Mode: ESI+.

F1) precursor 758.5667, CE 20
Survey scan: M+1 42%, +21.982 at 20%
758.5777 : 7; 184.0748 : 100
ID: Lipid: PC 34:2 (C42H80NO8P, [M+H]+). RT 300 s.

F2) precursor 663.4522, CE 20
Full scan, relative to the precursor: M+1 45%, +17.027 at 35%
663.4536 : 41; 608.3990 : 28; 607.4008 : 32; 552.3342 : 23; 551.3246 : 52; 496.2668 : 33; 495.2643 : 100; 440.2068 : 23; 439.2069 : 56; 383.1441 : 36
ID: Neutral formula C42H63O4P ([M+H]+); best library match Tris(2,4-di-tert-butylphenyl)phosphate, SMILES CC(C)(C)c1ccc(OP(=O)(Oc2ccc(C(C)(C)C)cc2C(C)(C)C)Oc2ccc(C(C)(C)C)cc2C(C)(C)C)c(C(C)(C)C)c1. RT 304 s.

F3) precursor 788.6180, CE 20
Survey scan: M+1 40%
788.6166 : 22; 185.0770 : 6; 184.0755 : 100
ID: Likely formula C44H86NO8P ([M+H]+, ion C44H87NO8P+). Likely class: Glycerophospholipids. RT 299 s.

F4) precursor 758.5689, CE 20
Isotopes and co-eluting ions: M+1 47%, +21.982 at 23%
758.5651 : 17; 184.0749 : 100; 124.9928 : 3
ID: Lipid: PC 34:2 (C42H80NO8P, [M+H]+). RT 299 s.

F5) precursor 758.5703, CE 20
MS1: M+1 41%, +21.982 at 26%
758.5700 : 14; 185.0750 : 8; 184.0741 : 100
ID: PC 34:2, C42H80NO8P, [M+H]+; phosphatidylcholine by its class-specific fragments. RT 303 s.

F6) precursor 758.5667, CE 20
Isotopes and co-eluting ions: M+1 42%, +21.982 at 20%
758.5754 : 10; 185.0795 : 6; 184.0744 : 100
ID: Fragments are those of a phosphatidylcholine. Mass fits PC 34:2, C42H80NO8P, as [M+H]+. RT 300 s.

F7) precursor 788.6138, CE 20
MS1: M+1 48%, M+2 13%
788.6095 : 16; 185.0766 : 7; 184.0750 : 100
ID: PC 36:1, C44H86NO8P, [M+H]+; phosphatidylcholine by its class-specific fragments. RT 301 s.

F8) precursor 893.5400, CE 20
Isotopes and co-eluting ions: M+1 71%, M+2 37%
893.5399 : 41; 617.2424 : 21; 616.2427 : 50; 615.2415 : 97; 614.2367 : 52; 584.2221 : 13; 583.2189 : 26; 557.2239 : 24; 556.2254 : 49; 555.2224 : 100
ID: Not annotated. RT 317 s.

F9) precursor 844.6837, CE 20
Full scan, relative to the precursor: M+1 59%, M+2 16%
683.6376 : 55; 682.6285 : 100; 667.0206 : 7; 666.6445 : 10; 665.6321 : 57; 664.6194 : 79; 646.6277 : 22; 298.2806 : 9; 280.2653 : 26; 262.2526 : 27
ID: Likely formula C48H93NO10 ([M+H]+, ion C48H94NO10+). RT 317 s.

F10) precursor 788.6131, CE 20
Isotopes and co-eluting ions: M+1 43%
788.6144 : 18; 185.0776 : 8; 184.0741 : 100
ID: Fragments are those of a phosphatidylcholine. Mass fits PC 36:1, C44H86NO8P, as [M+H]+. RT 300 s.

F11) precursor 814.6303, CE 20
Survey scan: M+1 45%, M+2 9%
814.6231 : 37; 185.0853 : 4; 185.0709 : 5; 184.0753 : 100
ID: phosphatidylcholine; PC 38:2; C46H88NO8P; [M+H]+. RT 308 s.

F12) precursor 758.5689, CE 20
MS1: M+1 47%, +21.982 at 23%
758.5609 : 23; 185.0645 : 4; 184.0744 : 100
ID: Level 3: PC 34:2 | C42H80NO8P | [M+H]+. RT 299 s.

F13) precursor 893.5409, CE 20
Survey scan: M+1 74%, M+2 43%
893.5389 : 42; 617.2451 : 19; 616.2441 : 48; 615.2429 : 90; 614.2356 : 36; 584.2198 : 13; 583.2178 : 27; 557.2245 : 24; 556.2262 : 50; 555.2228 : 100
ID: Unassigned. RT 311 s.

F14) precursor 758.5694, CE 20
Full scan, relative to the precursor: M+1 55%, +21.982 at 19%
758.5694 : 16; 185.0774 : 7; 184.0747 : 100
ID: Fragments are those of a phosphatidylcholine. Mass fits PC 34:2, C42H80NO8P, as [M+H]+. RT 301 s.

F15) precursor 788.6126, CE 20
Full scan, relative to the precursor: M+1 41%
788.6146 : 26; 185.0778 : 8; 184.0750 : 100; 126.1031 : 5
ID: Lipid: PC 36:1 (C44H86NO8P, [M+H]+). RT 303 s.

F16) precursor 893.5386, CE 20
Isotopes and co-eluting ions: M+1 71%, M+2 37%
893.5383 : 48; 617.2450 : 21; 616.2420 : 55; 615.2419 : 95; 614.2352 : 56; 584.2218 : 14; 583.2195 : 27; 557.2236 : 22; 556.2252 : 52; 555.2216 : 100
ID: Not annotated. RT 319 s.

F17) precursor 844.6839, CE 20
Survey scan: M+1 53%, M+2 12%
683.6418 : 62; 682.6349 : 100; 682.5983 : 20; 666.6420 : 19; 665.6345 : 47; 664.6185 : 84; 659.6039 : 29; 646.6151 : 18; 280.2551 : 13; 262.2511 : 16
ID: Likely formula C48H93NO10 ([M+H]+, ion C48H94NO10+). Likely class: Sphingolipids. RT 320 s.

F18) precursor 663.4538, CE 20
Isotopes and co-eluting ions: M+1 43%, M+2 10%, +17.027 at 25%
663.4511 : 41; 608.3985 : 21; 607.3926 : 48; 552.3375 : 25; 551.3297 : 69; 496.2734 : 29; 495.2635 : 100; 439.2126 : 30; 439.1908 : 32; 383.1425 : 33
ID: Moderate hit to Tris(2,4-di-tert-butylphenyl)phosphate, O(c1ccc(C(C)(C)C)cc1C(C)(C)C)P(=O)(Oc1ccc(C(C)(C)C)cc1C(C)(C)C)Oc1ccc(C(C)(C)C)cc1C(C)(C)C; C42H63O4P as [M+H]+. The formula is firmer than the structure. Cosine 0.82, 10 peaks. RT 302 s.

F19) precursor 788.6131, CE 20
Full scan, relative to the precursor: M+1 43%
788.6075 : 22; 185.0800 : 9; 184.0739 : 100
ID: Lipid: PC 36:1 (C44H86NO8P, [M+H]+). Only the total of carbons and double bonds is known. RT 300 s.

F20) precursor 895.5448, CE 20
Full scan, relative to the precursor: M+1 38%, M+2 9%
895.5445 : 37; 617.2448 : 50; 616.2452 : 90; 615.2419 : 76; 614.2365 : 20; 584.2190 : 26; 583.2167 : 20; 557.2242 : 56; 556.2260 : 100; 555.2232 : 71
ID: Not annotated. RT 311 s.

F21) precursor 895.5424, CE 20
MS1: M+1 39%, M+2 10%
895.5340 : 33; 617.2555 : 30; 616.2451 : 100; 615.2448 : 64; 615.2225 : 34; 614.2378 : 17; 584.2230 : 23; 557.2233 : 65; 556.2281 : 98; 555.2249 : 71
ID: Not annotated. RT 320 s.

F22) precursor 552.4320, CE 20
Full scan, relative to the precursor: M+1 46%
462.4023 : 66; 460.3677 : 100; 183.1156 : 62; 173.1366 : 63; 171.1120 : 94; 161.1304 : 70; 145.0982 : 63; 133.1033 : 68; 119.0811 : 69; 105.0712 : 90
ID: No annotation. RT 318 s.

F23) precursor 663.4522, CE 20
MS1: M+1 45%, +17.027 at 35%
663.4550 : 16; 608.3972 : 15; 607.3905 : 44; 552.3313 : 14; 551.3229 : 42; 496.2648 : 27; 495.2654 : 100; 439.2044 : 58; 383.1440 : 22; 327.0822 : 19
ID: [M+H]+, C42H63O4P, CC(C)(C)c1ccc(OP(=O)(Oc2ccc(C(C)(C)C)cc2C(C)(C)C)Oc2ccc(C(C)(C)C)cc2C(C)(C)C)c(C(C)(C)C)c1, Tris(2,4-di-tert-butylphenyl)phosphate [level 2]. RT 304 s.

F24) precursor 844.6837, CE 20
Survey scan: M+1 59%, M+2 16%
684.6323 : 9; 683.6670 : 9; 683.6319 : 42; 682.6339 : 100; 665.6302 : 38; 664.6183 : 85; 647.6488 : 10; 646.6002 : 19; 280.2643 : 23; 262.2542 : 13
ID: Likely formula C48H93NO10 ([M+H]+, ion C48H94NO10+). RT 318 s.

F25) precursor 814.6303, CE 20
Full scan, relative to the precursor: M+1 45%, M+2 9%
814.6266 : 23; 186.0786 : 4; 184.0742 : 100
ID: Level 3: PC 38:2 | C46H88NO8P | [M+H]+. RT 306 s.

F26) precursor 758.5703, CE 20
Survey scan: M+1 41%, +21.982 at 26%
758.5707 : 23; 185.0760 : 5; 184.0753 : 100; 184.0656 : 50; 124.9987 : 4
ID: PC 34:2, C42H80NO8P, [M+H]+; phosphatidylcholine by its class-specific fragments. RT 302 s.

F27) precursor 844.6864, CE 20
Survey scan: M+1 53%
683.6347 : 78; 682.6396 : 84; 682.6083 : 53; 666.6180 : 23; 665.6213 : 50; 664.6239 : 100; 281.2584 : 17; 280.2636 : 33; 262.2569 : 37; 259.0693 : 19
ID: Likely formula C48H93NO10 ([M+H]+, ion C48H94NO10+). Likely class: Sphingolipids. RT 316 s.

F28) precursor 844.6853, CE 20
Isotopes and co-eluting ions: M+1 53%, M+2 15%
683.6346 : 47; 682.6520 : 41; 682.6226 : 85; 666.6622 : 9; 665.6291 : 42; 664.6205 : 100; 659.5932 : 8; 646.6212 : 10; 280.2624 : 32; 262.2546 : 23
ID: Likely formula C48H93NO10 ([M+H]+, ion C48H94NO10+). RT 319 s.

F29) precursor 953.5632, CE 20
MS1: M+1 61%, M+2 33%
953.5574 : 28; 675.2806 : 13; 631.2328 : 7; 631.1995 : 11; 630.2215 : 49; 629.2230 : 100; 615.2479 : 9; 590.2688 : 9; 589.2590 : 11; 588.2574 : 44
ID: Unassigned. RT 324 s.

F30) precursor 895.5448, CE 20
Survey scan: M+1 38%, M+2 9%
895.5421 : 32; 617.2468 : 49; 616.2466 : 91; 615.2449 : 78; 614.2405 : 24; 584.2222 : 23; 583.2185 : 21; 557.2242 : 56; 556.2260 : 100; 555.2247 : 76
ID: Not annotated. RT 310 s.

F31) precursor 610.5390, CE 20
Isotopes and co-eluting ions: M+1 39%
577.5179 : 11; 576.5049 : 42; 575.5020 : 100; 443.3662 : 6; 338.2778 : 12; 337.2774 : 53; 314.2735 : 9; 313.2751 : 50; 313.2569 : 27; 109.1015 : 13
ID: Ion formula C37H72NO5+; adduct and structure open. RT 309 s.

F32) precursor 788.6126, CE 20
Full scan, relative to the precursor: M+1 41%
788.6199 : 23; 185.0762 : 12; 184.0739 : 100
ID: phosphatidylcholine; PC 36:1; C44H86NO8P; [M+H]+. RT 302 s.

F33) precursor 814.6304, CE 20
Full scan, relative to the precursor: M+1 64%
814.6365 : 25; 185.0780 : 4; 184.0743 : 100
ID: Level 3: PC 38:2 | C46H88NO8P | [M+H]+. RT 309 s.

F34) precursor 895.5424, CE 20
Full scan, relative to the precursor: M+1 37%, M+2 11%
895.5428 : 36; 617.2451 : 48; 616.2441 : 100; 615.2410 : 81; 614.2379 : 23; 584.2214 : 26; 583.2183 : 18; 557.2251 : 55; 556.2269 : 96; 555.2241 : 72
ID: Not annotated. RT 314 s.

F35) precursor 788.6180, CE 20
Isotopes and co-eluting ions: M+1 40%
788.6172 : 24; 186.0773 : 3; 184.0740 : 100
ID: Fragments are those of a phosphatidylcholine. Mass fits PC 36:1, C44H86NO8P, as [M+H]+. RT 299 s.

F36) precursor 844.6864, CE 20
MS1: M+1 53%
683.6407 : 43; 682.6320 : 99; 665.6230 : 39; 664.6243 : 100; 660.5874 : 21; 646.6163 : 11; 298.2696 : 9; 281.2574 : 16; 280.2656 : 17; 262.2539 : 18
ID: Likely formula C48H93NO10 ([M+H]+, ion C48H94NO10+). RT 316 s.

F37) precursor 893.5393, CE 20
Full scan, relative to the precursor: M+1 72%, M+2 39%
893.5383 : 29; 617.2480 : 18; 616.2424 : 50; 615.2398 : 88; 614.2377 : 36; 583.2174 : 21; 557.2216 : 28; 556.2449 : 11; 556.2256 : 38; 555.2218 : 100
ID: Unknown. RT 322 s.

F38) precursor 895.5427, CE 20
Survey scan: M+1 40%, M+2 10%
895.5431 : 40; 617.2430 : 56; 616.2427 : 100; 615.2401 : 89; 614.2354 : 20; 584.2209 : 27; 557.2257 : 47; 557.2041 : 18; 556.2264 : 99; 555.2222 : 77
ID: Unknown. RT 318 s.

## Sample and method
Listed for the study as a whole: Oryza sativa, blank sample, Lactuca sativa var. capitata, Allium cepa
Instrument: Waters Xevo G2 Q-Tof
Run details: tissue: leaf, stem; growth med: soil (promix and vermiculite); cultivar: Star ray
Title: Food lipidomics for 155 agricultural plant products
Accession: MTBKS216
